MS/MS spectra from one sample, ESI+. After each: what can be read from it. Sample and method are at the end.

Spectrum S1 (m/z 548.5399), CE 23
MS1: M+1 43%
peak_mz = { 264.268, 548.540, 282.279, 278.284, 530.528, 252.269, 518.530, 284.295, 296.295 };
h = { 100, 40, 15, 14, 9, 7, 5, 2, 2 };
ann = ["C18H34N+", "C36H70NO2+ (precursor)", "C18H36NO+", "C19H36N+", "C36H68NO+ (H2O lost)", "C17H34N+", "C35H68NO+ (CH2O lost)", "", ""]
Interpretation: Fragments are those of a ceramide. Mass fits Cer 18:1;O2/18:0, C36H71NO3, as [M+H-H2O]+. Eluted at 474 s.

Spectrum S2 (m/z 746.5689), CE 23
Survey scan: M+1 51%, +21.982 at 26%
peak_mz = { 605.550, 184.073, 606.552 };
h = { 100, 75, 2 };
ann = ["C39H73O4+ (C2H8NO4P lost)", "C5H15NO4P+", ""]
Interpretation: Composition C41H81NO8P+; not identified further. Likely class: Glycerophospholipids. Eluted at 476 s.

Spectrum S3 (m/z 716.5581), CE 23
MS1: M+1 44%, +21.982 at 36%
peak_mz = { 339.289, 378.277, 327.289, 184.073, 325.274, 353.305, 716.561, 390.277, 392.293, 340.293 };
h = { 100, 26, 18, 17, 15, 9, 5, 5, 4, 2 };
ann = ["C21H39O3+", "C19H41NO4P+", "C20H39O3+", "C5H15NO4P+", "C20H37O3+", "C22H41O3+", "C40H79NO7P+ (precursor)", "C20H41NO4P+", "C20H43NO4P+", ""]
Interpretation: Composition C40H79NO7P+; not identified further. Eluted at 479 s.

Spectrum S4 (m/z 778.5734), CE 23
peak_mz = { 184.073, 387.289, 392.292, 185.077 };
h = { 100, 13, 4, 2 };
ann = ["C5H15NO4P+", "C25H39O3+", "", ""]
Interpretation: Composition C45H81NO7P+; not identified further. Eluted at 479 s.

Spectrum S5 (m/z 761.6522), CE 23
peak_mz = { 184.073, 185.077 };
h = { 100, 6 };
ann = ["C5H15NO4P+", ""]
Interpretation: Lipid SM 38:0;O2 (C43H89N2O6P, [M+H]+); chains and positions are not fixed. Eluted at 482 s.

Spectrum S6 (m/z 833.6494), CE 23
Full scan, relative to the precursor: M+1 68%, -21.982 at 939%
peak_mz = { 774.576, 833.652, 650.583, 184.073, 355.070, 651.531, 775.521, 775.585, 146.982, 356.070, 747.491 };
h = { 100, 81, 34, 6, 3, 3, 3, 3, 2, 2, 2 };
ann = ["C44H82NNaO6P+ (C3H9N lost)", "C47H91N2NaO6P+ (precursor)", "", "", "", "", "", "", "", "", ""]
Interpretation: Lipid SM 42:3;O2 (C47H91N2O6P, [M+Na]+); chains and positions are not fixed. Eluted at 482 s.

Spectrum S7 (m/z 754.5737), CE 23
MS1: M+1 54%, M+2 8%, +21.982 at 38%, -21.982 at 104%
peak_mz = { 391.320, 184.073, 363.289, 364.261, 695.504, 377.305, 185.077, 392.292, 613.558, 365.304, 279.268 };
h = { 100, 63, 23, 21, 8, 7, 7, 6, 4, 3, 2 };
ann = ["C25H43O3+", "C5H15NO4P+", "C23H39O3+", "C18H39NO4P+", "", "C24H41O3+", "", "C20H43NO4P+", "", "", ""]
Interpretation: Composition C43H81NO7P+; not identified further. Eluted at 484 s.

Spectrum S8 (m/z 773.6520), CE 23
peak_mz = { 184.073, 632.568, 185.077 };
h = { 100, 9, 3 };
ann = ["C5H15NO4P+", "", ""]
Interpretation: Lipid SM 39:1;O2 (C44H89N2O6P, [M+H]+); chains and positions are not fixed. Eluted at 485 s.

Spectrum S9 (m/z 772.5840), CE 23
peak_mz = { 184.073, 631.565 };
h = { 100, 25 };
ann = ["C5H15NO4P+", "C41H75O4+ (C2H8NO4P lost)"]
Interpretation: Composition C43H83NO8P+; not identified further. Eluted at 486 s.

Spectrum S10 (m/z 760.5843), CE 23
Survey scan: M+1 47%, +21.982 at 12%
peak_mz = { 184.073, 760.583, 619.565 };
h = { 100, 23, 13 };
ann = ["C5H15NO4P+", "C42H83NO8P+ (precursor)", "C40H75O4+ (C2H8NO4P lost)"]
Interpretation: Composition C42H83NO8P+; not identified further. Eluted at 487 s.

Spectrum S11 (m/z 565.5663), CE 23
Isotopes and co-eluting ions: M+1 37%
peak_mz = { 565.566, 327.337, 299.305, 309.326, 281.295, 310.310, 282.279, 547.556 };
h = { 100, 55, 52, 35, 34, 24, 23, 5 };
ann = ["C36H73N2O2+ (precursor)", "C20H43N2O+", "C18H39N2O+", "C20H41N2+", "C18H37N2+", "C20H40NO+", "C18H36NO+", "C36H71N2O+ (H2O lost)"]
Interpretation: Composition C36H73N2O2+; not identified further. Eluted at 490 s.

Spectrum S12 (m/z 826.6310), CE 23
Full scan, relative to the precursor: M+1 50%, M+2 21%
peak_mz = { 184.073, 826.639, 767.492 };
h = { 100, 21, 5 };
ann = ["C5H15NO4P+", "C47H89NO8P+ (precursor)", ""]
Interpretation: Likely formula C47H88NO8P ([M+H]+, ion C47H89NO8P+). Eluted at 492 s.

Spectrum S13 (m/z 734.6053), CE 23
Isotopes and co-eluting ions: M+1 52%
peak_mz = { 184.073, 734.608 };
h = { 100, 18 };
ann = ["C5H15NO4P+", "C41H85NO7P+ (precursor)"]
Interpretation: Likely formula C41H84NO7P ([M+H]+, ion C41H85NO7P+). Likely class: Glycerophospholipids. Eluted at 492 s.

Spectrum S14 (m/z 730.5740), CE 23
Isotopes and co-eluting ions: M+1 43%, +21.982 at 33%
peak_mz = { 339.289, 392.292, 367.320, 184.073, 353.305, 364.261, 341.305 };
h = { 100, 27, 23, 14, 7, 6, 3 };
ann = ["C21H39O3+", "C20H43NO4P+", "C23H43O3+", "C5H15NO4P+", "C22H41O3+", "C18H39NO4P+", ""]
Interpretation: Composition C41H81NO7P+; not identified further. Eluted at 492 s.

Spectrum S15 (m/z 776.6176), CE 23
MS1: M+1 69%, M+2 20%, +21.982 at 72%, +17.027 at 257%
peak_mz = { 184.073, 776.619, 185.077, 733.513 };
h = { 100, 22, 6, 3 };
ann = ["C5H15NO4P+", "C43H87NO8P+ (precursor)", "", ""]
Interpretation: Lipid: PC 35:0 (C43H86NO8P, [M+H]+). Eluted at 493 s.

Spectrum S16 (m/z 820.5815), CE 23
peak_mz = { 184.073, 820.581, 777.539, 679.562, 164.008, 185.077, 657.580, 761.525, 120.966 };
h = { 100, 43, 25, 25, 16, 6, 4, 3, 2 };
ann = ["", "C45H84NNaO8P+ (precursor)", "C43H79NaO8P+ (C2H5N lost)", "C43H76NaO4+ (C2H8NO4P lost)", "C2H8NNaO4P+", "", "", "", ""]
Interpretation: Composition C45H84NNaO8P+; not identified further. Likely class: Glycerophospholipids. Eluted at 496 s.

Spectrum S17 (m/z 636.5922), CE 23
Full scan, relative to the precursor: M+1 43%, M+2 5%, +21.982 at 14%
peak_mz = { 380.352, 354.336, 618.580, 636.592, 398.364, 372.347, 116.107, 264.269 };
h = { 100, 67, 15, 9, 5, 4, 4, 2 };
ann = ["C24H46NO2+", "C22H44NO2+", "C40H76NO3+ (H2O lost)", "C40H78NO4+ (precursor)", "C24H48NO3+", "", "", ""]
Interpretation: Likely formula C40H77NO4 ([M+H]+, ion C40H78NO4+). Eluted at 503 s.

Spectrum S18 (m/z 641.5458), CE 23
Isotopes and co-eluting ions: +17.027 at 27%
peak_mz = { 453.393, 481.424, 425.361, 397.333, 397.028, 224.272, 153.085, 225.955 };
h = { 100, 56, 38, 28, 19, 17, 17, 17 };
ann = ["C28H53O4+ (C12H21Na lost)", "", "", "", "", "", "", ""]
Interpretation: Composition C40H74NaO4+; not identified further. This ion alone may not settle the call. Eluted at 504 s.

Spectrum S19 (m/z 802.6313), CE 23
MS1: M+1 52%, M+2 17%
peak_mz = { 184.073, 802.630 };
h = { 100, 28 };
ann = ["C5H15NO4P+", "C45H89NO8P+ (precursor)"]
Interpretation: Likely formula C45H88NO8P ([M+H]+, ion C45H89NO8P+). Eluted at 507 s.

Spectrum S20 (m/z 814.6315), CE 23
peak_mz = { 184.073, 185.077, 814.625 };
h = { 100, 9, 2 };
ann = ["C5H15NO4P+", "", "C46H89NO8P+ (precursor)"]
Interpretation: Likely formula C46H88NO8P ([M+H]+, ion C46H89NO8P+). Eluted at 507 s.

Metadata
Source: Homo sapiens
Mass spectrometer: Thermo Orbitrap Exploris 240
Run details: treatment: mock infection; time: 24 hours post infection; strain: HFF-hTERT fibroblasts; material: cultured fibroblast cells; sample source: Primary human fibroblast cells (HFF)
Dataset: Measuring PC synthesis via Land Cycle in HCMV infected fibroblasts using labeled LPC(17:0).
